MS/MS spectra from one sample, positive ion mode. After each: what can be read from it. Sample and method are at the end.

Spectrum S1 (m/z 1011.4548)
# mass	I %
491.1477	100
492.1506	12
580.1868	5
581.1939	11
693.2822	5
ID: Not annotated. tR 8.5 min.

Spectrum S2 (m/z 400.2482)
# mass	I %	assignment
84.0444	13	C4H6NO+
105.0700	22	C8H9+
107.0856	18	C8H11+
145.1013	29	C11H13+
178.0864	15	C10H12NO2+
188.0556	12
196.0970	36	C10H14NO3+
201.1640	100	C15H21+
382.2376	20	C24H32NO3+ loss of H2O
400.2482	38	precursor
ID: Formula C24H33NO4, ion [M+H]+. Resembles Altersetin (C12C=CC(C=CC=CC)C(C)(C(O)=C3C(=O)C(C(C)O)N=C3O)C1CCC(C)C2) but not peak for peak; possibly an isomer. Could also be CC=CC=CC1C=CC2CC(C)CCC2C1(C)C(=O)c1c(O)[nH]c(C(C)O)c1O. tR 8.3 min.

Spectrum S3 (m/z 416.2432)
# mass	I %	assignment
69.0700	21	C5H9+
120.0656	25	C4H10NO3+
157.1012	22	C12H13+
159.1169	28	C12H15+
253.1952	47	C19H25+
271.2058	100	C19H27O+
272.2092	28
297.1851	19	C20H25O2+
309.2788	25
398.2321	27	C24H32NO4+ loss of H2O
ID: C24H34NO5+; most likely C24H33NO5 as [M+H]+. No structure assigned. Estimated probability 0.89. tR 8.6 min.

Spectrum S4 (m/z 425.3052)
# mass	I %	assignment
57.0702	18	C4H9+
69.0700	95	C5H9+
81.0700	16	C6H9+
83.0856	33	C6H11+
95.0856	16	C7H11+
189.0911	38	C12H13O2+
231.1381	23	C15H19O2+
283.1693	16	C19H23O2+
407.2945	45	C28H39O2+ loss of H2O
425.3051	100	precursor
ID: Ion formula C28H41O3+; adduct and structure open. Estimated probability 1.00. tR 8.3 min.

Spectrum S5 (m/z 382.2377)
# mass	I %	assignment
81.0699	11	C6H9+
178.0863	37	C10H12NO2+
239.1795	13	C18H23+
296.1645	9	C19H22NO2+ loss of C5H10O
302.1750	10	C18H24NO3+ loss of C6H8
314.1751	18	C19H24NO3+ loss of C5H8
338.2115	14	C22H28NO2+ loss of C2H4O
340.1906	9	C21H26NO3+ loss of C3H6
341.1360	9
382.2376	100	precursor
ID: Ion formula C24H32NO3+; adduct and structure open. Estimated probability 1.00. tR 8.5 min.

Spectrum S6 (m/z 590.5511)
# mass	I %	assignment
62.0603	27	C2H8NO+
308.2947	100	C20H38NO+
309.2762	44
326.3053	33	C20H40NO2+
ID: C38H72NO3+; most likely C38H71NO3 as [M+H]+. No structure assigned. Estimated probability 0.91. tR 8.5 min.
Possible structures for C38H71NO3 [M+H]+ (probability): 2-[(9Z)-octadecenoylamino]ethyl (9Z)-octadecenoate, CCCCCCCCC=CCCCCCCCC(=O)NCCOC(=O)CCCCCCCC=CCCCCCCCC: 48%; N-(2-hydroxyethyl)-N-[(Z)-octadec-9-enoyl]octadec-9-enamide, CCCCCCCCC=CCCCCCCCC(=O)N(CCO)C(=O)CCCCCCCC=CCCCCCCCC: 17%; not listed: 35%

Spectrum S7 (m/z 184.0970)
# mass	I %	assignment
116.9720	3
117.9797	4
125.0597	26	C7H9O2+ loss of C2H5NO
139.0754	35	C8H11O2+ loss of CH3NO
142.0499	6	C6H8NO3+ loss of C3H6
142.0863	4	C7H12NO2+ loss of C2H2O
157.0860	5	C8H13O3+ loss of HCN
166.0861	9	C9H12NO2+ loss of H2O
167.0703	21	C9H11O3+ loss of NH3
184.0967	100	precursor
ID: C9H14NO3+; most likely C9H13NO3 as [M+H]+. No structure assigned. Estimated probability 0.90. tR 8.6 min.
Possible structures for C9H13NO3 [M+H]+ (probability): 3-Aipta, CC(=O)C1=C(O)C(C(C)C)NC1=O: 15%; not listed: 85%

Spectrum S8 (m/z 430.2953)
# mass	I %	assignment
161.1325	11	C12H17+
170.1176	30	C9H16NO2+ (*c1c(O)c(C(C)CC)n(C)c1O)
182.1177	26	C10H16NO2+
214.1074	100	C10H16NO4+
271.2059	13
358.2377	12	C22H32NO3+ (*C1C=CC2CC(C)CC(C)C2C1C(=O)c1c(O)c(C(C)CC)n(C)c1O)
394.2739	19	C26H36NO2+ loss of 2 H2O
412.2845	84	C26H38NO3+ loss of H2O
413.2880	17
430.2930	14	precursor
ID: C26H39NO4, [M+H]+, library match (level 2). SMILES CCC(C)c1c(O)c(C(=O)C2C3C(C)CC(C)CC3C=CC2C2(C)OC2C)c(O)n1C. tR 8.6 min.

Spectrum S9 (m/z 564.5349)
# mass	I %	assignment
62.0603	50	C2H8NO+
282.2792	95	C18H36NO+
283.2861	8
300.2897	27	C18H38NO2+
308.2948	100	C20H38NO+
309.2776	7
309.3002	6
326.3054	31	C20H40NO2+
ID: C36H70NO3+; most likely C36H69NO3 as [M+H]+. No structure assigned. Likely class: Fatty Acyls. Estimated probability 0.92. tR 8.7 min.
Possible structures for C36H69NO3 [M+H]+ (probability): N-hexadecanoyl-N-(2-hydroxyethyl)octadec-9-enamide, CCCCCCCCC=CCCCCCCCC(=O)N(CCO)C(=O)CCCCCCCCCCCCCCC: 19%; CCCCCCCCC=CCCCCCCCC(=O)NCCOC(=O)CCCCCCCCCCCCCCC (in silico): 10%; CCCCCCCCC=CCCCCCCCC(=O)OCCNC(=O)CCCCCCCCCCCCCCC (in silico): 7%; not listed: 64%

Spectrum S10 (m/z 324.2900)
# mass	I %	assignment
62.0603	100	C2H8NO+
67.0544	7	C5H7+
69.0700	7	C5H9+
81.0700	13	C6H9+
83.0856	6	C6H11+
95.0856	11	C7H11+
109.1013	7	C8H13+
282.2790	5	C18H36NO+ loss of C2H2O
284.2951	9
324.2906	19	precursor
ID: [M+H]+ of NAE 18:2, C20H37NO2. Estimated probability 0.96. tR 8.4 min.

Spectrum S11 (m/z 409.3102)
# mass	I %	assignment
62.0603	14
69.0700	22	C5H9+
71.0492	7	C4H7O+
83.0855	14	C6H11+
229.1587	15	C16H21O+
267.1741	7	C19H23O+
311.2944	12
328.3208	10
391.2996	7	C28H39O+ loss of H2O
409.3098	100	precursor
ID: Ion formula C28H41O2+; adduct and structure open. Estimated probability 0.94. tR 8.3 min.

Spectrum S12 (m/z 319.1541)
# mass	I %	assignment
69.0700	18	C5H9+
95.0492	17	C6H7O+
107.0856	19	C8H11+
133.1013	13	C10H13+
153.0183	29	C7H5O4+
155.0340	21	C7H7O4+
179.1068	14	C11H15O2+
207.0654	26	C11H11O4+
301.1434	37	C18H21O4+ loss of H2O
319.1540	100	precursor
ID: C18H23O5+; most likely C18H22O5 as [M+H]+. No structure assigned. Estimated probability 0.92. tR 8.6 min.

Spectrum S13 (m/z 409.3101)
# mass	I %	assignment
57.0702	18	C4H9+
69.0700	100	C5H9+
83.0855	30	C6H11+
125.1325	30	C9H17+
171.1168	6	C13H15+
183.1169	6	C14H15+
249.1639	6	C19H21+
265.1590	6	C19H21O+
267.1744	10	C19H23O+
409.3104	24	precursor
ID: Ion formula C28H41O2+; adduct and structure open. Estimated probability 0.97. tR 8.5 min.
Possible structures for C28H40O2 [M+H]+ (probability): Tricholimbrin C, Cc1c2c(cc3c1CCC1(C)C3C(=O)CC1C(C)C=CC(C)C(C)C)CCC(O)C2: 8%; Citreoanthrasteroide A, Cc1c2c(cc3c1C(=O)CC1(C)C3CCC1C(C)C=CC(C)C(C)C)CCC(O)C2: 3%; not listed: 89%

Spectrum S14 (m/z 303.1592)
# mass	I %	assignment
95.0492	21	C6H7O+
98.0237	11
113.0597	100	C6H9O2+
163.1120	5	C11H15O+
181.0497	8	C9H9O4+
191.0704	13	C11H11O3+
248.1044	11	C14H16O4+•
258.1491	19
259.1502	5
303.1571	49	precursor
ID: Ion formula C18H23O4+; adduct and structure open. Estimated probability 0.97. tR 8.3 min.

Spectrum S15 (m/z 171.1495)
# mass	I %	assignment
55.0546	3	C4H7+
72.0445	30	C3H6NO+ loss of C6H13N
83.0855	8	C6H11+ loss of C3H8N2O
84.0444	8	C4H6NO+ loss of C5H13N
89.0710	58	C3H9N2O+ loss of C6H10
109.1013	2	C8H13+ loss of CH6N2O
130.0500	15
143.0858	5
153.0911	4
171.1492	100	precursor
ID: C9H19N2O+; most likely C9H18N2O as [M+H]+. No structure assigned. Estimated probability 0.94. tR 8.7 min.
Possible structures for C9H18N2O [M+H]+ (probability): 3-Cyclohexyl-1,1-dimethylurea, CN(C)C(=O)NC1CCCCC1: 14%; not listed: 86%

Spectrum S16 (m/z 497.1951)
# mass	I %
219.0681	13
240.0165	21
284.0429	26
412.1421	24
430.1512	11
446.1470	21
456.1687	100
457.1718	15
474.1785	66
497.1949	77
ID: No confident match or formula. tR 8.5 min.

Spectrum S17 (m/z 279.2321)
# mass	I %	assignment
67.0544	72	C5H7+
81.0699	100	C6H9+
95.0856	98	C7H11+
109.1012	51	C8H13+
121.1012	12	C9H13+
123.1168	35	C9H15+
135.1169	12	C10H15+
137.1326	22	C10H17+
149.0234	20
279.2320	64	precursor
ID: Ion formula C18H31O2+; adduct and structure open. Likely class: Fatty Acyls. Estimated probability 1.00. tR 8.6 min.

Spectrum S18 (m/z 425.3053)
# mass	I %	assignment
57.0702	17	C4H9+
69.0700	100	C5H9+
83.0855	27	C6H11+
125.1325	11	C9H17+
161.0961	8	C11H13O+
255.1745	13	C18H23O+
283.1696	9	C19H23O2+
397.3099	8	C27H41O2+ loss of CO
407.2944	11	C28H39O2+ loss of H2O
425.3048	26	precursor
ID: Ion formula C28H41O3+; adduct and structure open. Estimated probability 0.99. tR 8.6 min.

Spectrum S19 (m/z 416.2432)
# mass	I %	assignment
58.0654	21	C3H8N+
119.0856	18	C9H11+
120.0656	23	C4H10NO3+
157.1013	23	C12H13+
159.1169	25	C12H15+
253.1952	55	C19H25+
271.2058	100	C19H27O+
272.2092	28
398.2320	20	C24H32NO4+ loss of H2O
416.2425	17	precursor
ID: C24H34NO5+; most likely C24H33NO5 as [M+H]+. No structure assigned. Estimated probability 0.89. tR 8.3 min.

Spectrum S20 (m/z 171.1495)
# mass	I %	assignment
55.0546	3	C4H7+
72.0445	31	C3H6NO+ loss of C6H13N
83.0855	9	C6H11+ loss of C3H8N2O
84.0444	8	C4H6NO+ loss of C5H13N
89.0710	59	C3H9N2O+ loss of C6H10
130.0500	15
143.0857	11
153.0911	5
156.0936	5
171.1493	100	precursor
ID: C9H19N2O+; most likely C9H18N2O as [M+H]+. No structure assigned. Estimated probability 0.93. tR 8.3 min.
Possible structures for C9H18N2O [M+H]+ (probability): 3-Cyclohexyl-1,1-dimethylurea, CN(C)C(=O)NC1CCCCC1: 14%; not listed: 86%

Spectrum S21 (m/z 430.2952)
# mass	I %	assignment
161.1325	10	C12H17+
170.1176	30	C9H16NO2+ (*c1c(O)c(C(C)CC)n(C)c1O)
182.1177	26	C10H16NO2+
214.1074	100	C10H16NO4+
340.2268	11	C22H30NO2+ loss of C4H10O2
358.2375	13	C22H32NO3+ (*C1C=CC2CC(C)CC(C)C2C1C(=O)c1c(O)c(C(C)CC)n(C)c1O)
394.2738	17	C26H36NO2+ loss of 2 H2O
412.2845	82	C26H38NO3+ loss of H2O
413.2877	14
430.2939	13	precursor
ID: Level 2: C26H39NO4 | [M+H]+ | C1=CC2CC(C)CC(C)C2C(C(=O)c2c(O)c(C(C)CC)n(C)c2O)C1C1(C)OC1C. tR 8.4 min.

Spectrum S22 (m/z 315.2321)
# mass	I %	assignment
57.0702	9	C4H9+
69.0700	42	C5H9+
81.0699	7	C6H9+
83.0855	12	C6H11+
93.0699	12	C7H9+
95.0856	9	C7H11+
107.0856	11	C8H11+
121.1012	8	C9H13+
149.1325	23	C11H17+
315.2317	100	precursor
ID: Ion formula C21H31O2+; adduct and structure open. Estimated probability 1.00. tR 8.5 min.

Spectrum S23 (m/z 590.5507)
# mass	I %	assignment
62.0603	25
308.2947	100	C20H38NO+
309.3014	10
326.3053	31	C20H40NO2+
ID: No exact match. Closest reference: Cer 36:2;O2 ([M+H-H2O]+ 546.5245), shifted by +44.0262 (+C2H4O). Ion formula C38H72NO3+. The link is tentative. tR 8.7 min.

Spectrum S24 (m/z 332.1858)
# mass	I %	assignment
102.0550	14	C4H8NO2+
107.0856	12	C8H11+
147.1169	12	C11H15+
152.0342	30	C7H6NO3+
163.1481	63	C12H19+
170.0448	19	C7H8NO4+
188.0554	56
304.1906	38	C18H26NO3+ loss of CO
314.1755	15	C19H24NO3+ loss of H2O
332.1856	100	precursor
ID: Ion formula C19H26NO4+; adduct and structure open. Estimated probability 1.00. tR 8.6 min.

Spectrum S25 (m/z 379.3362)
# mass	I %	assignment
57.0702	22	C4H9+
69.0700	100	C5H9+
81.0700	44	C6H9+
83.0856	32	C6H11+
99.0805	58
145.1013	21	C11H13+
159.1169	22	C12H15+
199.1483	21	C15H19+
253.1953	21	C19H25+
379.3381	21	precursor
ID: Ion formula C28H43+; adduct and structure open. Likely class: Steroids and steroid derivatives. Estimated probability 0.98. tR 8.4 min.
Possible structures (probability): Ergosterol, CC(C)C(C)C=CC(C)C1CCC2C3=CC=C4CC(O)CCC4(C)C3CCC21C as [M+H-H2O]+: 8%; CC(C)C(C)C=CC(C)C1CCC2C3C(O)C=C4CC(O)CCC4(C)C3CCC12C as [M+H-2H2O]+: 7%; CC1=C(C=CC2=CCCC3(C)C2CCC3C(C)C=CC(C)C(C)C)CC(O)CC1 as [M+H-H2O]+: 4%; not listed: 81%

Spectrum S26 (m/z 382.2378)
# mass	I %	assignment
81.0699	10	C6H9+
178.0863	64	C10H12NO2+
201.1638	9	C15H21+
239.1795	11	C18H23+
296.1643	10	C19H22NO2+ loss of C5H10O
302.1748	9	C18H24NO3+ loss of C6H8
314.1751	17	C19H24NO3+ loss of C5H8
338.2112	11	C22H28NO2+ loss of C2H4O
364.2271	8	C24H30NO2+ loss of H2O
382.2375	100	precursor
ID: Ion formula C24H32NO3+; adduct and structure open. Estimated probability 0.99. tR 8.4 min.

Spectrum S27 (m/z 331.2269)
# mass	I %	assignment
107.0856	28	C8H11+
109.1012	56	C8H13+
135.1169	30	C10H15+
152.0343	44
163.1482	100	C12H19+
170.0448	30
188.0555	93
304.1906	69
313.2175	42
331.2272	34	precursor
ID: Ion formula C21H31O3+; adduct and structure open. Estimated probability 0.97. tR 8.3 min.

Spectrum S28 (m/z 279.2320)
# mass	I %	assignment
67.0544	72	C5H7+
69.0700	14	C5H9+
81.0700	100	C6H9+
95.0856	99	C7H11+
109.1013	55	C8H13+
121.1013	14	C9H13+
123.1169	36	C9H15+
137.1326	20	C10H17+
149.0234	22
279.2323	59	precursor
ID: Ion formula C18H31O2+; adduct and structure open. Likely class: Fatty Acyls. Estimated probability 1.00. tR 8.4 min.

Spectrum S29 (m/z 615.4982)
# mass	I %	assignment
67.0544	35	C5H7+
69.0700	20	C5H9+
81.0699	51	C6H9+
93.0699	21	C7H9+
95.0856	48	C7H11+
107.0856	19	C8H11+
109.1013	27	C8H13+
121.1012	22	C9H13+
135.1169	18	C10H15+
615.4995	100	precursor
ID: Ion formula C39H67O5+; adduct and structure open. Estimated probability 0.99. tR 8.4 min.

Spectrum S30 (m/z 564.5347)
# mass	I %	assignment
62.0603	53	C2H8NO+
282.2791	100	C18H36NO+
283.2865	9
300.2897	30	C18H38NO2+
308.2947	100	C20H38NO+
309.3006	11
326.3053	30	C20H40NO2+
ID: C36H70NO3+; most likely C36H69NO3 as [M+H]+. No structure assigned. Likely class: Fatty Acyls. Estimated probability 0.92. tR 8.3 min.
Possible structures for C36H69NO3 [M+H]+ (probability): N-hexadecanoyl-N-(2-hydroxyethyl)octadec-9-enamide, CCCCCCCCC=CCCCCCCCC(=O)N(CCO)C(=O)CCCCCCCCCCCCCCC: 19%; CCCCCCCCC=CCCCCCCCC(=O)NCCOC(=O)CCCCCCCCCCCCCCC (in silico): 10%; CCCCCCCCC=CCCCCCCCC(=O)OCCNC(=O)CCCCCCCCCCCCCCC (in silico): 7%; not listed: 64%

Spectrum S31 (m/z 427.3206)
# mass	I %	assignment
57.0702	18	C4H9+
69.0700	99	C5H9+
81.0699	10	C6H9+
83.0856	25	C6H11+
95.0856	10	C7H11+
191.1068	15	C12H15O2+
267.1745	14	C19H23O+
285.1842	12	C19H25O2+
409.3114	14	C28H41O2+ loss of H2O
427.3216	100	precursor
ID: C28H43O3+; most likely C28H42O3 as [M+H]+. No structure assigned. Likely class: Steroids and steroid derivatives. Estimated probability 0.81. tR 8.4 min.
Possible structures for C28H42O3 [M+H]+ (probability): 5,8-Epidioxyergosta-6,9(11),22-trien-3-ol, CC(C)C(C)C=CC(C)C1CCC2C34C=CC5(CC(O)CCC5(C)C3=CCC12C)OO4: 7%; CC(C)C(C)C=CC(C)C1CCC2C3C(=O)C4OC45CC(O)CCC5(C)C3=CCC12C: 6%; not listed: 87%

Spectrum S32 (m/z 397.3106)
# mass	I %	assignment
69.0700	48	C5H9+
109.1013	26	C8H13+
147.1169	43	C11H15+
159.1169	26	C12H15+
161.1325	34	C12H17+
215.1796	31	C16H23+
253.1952	100	C19H25+
283.2420	26	C21H31+
379.2992	30	C27H39O+ loss of H2O
397.3097	93	precursor
ID: Ion formula C27H41O2+; adduct and structure open. Estimated probability 1.00. tR 8.4 min.

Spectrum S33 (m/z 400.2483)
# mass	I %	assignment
84.0444	14	C4H6NO+
105.0700	21	C8H9+
107.0856	18	C8H11+
145.1013	29	C11H13+
159.1168	12	C12H15+
178.0863	16	C10H12NO2+
196.0971	35	C10H14NO3+
201.1639	100	C15H21+
382.2373	19	C24H32NO3+ loss of H2O
400.2482	39	precursor
ID: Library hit: Altersetin; C24H33NO4; [M+H]+; CC=CC=CC1C=CC2CC(C)CCC2C1(C)C(O)=C1C(=O)C(C(C)O)N=C1O. Ambiguous: CC=CC=CC1C=CC2CC(C)CCC2C1(C)C(=O)c1c(O)[nH]c(C(C)O)c1O fits too. (Organoheterocyclic compounds > Pyrrolines). tR 8.5 min.

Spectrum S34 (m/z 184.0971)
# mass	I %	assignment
114.9564	5
116.9721	4
117.9798	6
125.0598	26	C7H9O2+ loss of C2H5NO
139.0755	34	C8H11O2+ loss of CH3NO
142.0500	6	C6H8NO3+ loss of C3H6
157.0860	5	C8H13O3+ loss of HCN
166.0861	9	C9H12NO2+ loss of H2O
167.0704	21	C9H11O3+ loss of NH3
184.0968	100	precursor
ID: Ion formula C9H14NO3+; adduct and structure open. Estimated probability 0.99. tR 8.4 min.

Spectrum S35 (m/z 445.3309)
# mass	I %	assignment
57.0702	20	C4H9+
69.0700	100	C5H9+
81.0700	13	C6H9+
83.0856	34	C6H11+
95.0856	14	C7H11+
125.1326	18	C9H17+
143.0705	13	C7H11O3+
285.1852	20	C19H25O2+
427.3234	15
445.3351	14	precursor
ID: Ion formula C28H45O4+; adduct and structure open. Estimated probability 1.00. tR 8.6 min.
Possible structures for C28H44O4 [M+H]+ (probability): CC(C)C(C)C=CC(C)C1CCC2C1(C)CCC1C23OOC2(CC(O)CCC12C)C1OC13: 8%; CC(C)C(C)C=CC(C)C1CCC2C1(C)CCC1C23OOC2(C=C3O)CC(O)CCC12C: 3%; not listed: 89%

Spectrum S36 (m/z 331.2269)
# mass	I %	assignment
107.0856	30	C8H11+
109.1013	55	C8H13+
135.1169	29	C10H15+
152.0343	46
163.1482	100	C12H19+
170.0449	28
188.0555	85
304.1908	65
313.2162	41	C21H29O2+ loss of H2O
331.2266	46	precursor
ID: Ion formula C21H31O3+; adduct and structure open. Estimated probability 0.97. tR 8.7 min.

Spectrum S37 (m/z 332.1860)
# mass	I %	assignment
102.0550	15	C4H8NO2+
107.0855	13	C8H11+
109.1012	14	C8H13+
152.0343	29	C7H6NO3+
163.1481	62	C12H19+
170.0448	18	C7H8NO4+
188.0554	57
304.1906	38	C18H26NO3+ loss of CO
314.1750	14	C19H24NO3+ loss of H2O
332.1854	100	precursor
ID: Ion formula C19H26NO4+; adduct and structure open. Estimated probability 1.00. tR 8.2 min.

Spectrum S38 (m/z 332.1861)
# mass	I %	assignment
84.0444	12	C4H6NO+
102.0550	16	C4H8NO2+
144.0656	12	C6H10NO3+
152.0342	35	C7H6NO3+
163.1481	72	C12H19+
170.0448	20	C7H8NO4+
188.0554	66
304.1907	44	C18H26NO3+ loss of CO
314.1752	16	C19H24NO3+ loss of H2O
332.1856	100	precursor
ID: Ion formula C19H26NO4+; adduct and structure open. Estimated probability 1.00. tR 8.4 min.

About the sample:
Sample origin: Alternaria
MS platform: Q Exactive
Time: 3 weeks
Extract: ethyl acetate
Material: fungal culture extract
Method: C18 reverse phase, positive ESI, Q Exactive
Title: Chemical and Genetic Fungal Diversity
Tags: LCMS, ALTERNARIA
Accession: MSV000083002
